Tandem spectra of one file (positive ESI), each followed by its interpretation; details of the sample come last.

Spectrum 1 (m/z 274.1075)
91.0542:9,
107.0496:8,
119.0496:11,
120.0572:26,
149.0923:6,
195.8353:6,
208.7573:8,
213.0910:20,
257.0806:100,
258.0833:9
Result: The ion is C15H16NO4+. RT = 2.1 min.
Peaks: 91.0542 C7H7+; 107.0496 C7H7O+; 119.0496 C8H7O+; 120.0572 C8H8O+•; 213.0910 C14H13O2+; 257.0806 C15H13O4+

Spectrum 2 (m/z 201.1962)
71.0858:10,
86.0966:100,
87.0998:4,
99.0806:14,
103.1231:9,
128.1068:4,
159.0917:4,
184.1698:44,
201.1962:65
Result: C11H24N2O, [M+H]+, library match (level 2). SMILES CCCCCC(=O)NCCCCCN. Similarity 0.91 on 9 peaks. RT = 2.2 min.
Peaks: 71.0858 C5H11+; 86.0966 C5H12N+; 99.0806 C6H11O+; 103.1231 C5H15N2+; 128.1068 C7H14NO+; 184.1698 C11H22NO+; 201.1962 precursor

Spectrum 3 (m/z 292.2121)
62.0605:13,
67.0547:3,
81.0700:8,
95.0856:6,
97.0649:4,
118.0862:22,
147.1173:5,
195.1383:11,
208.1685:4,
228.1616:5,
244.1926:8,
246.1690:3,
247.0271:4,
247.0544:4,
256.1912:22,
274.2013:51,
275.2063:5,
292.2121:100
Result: Formula only (level 4): C14H29NO5, [M+H]+. RT = 2.3 min.
Peaks: 62.0605 C2H8NO+; 67.0547 C5H7+; 81.0700 C6H9+; 95.0856 C7H11+; 97.0649 C6H9O+; 118.0862 C5H12NO2+; 147.1173 C11H15+; 195.1383 C12H19O2+; 256.1912 C14H26NO3+; 274.2013 C14H28NO4+; 292.2121 precursor

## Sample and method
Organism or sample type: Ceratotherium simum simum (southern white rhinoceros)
Mass spectrometer: Q Exactive
Health: healthy
Method: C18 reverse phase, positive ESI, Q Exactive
Sex: female
Material: feces
Extract: methanol-water (1:1)
Data set: SD Zoo - Rhino fecal samples 2019
Repository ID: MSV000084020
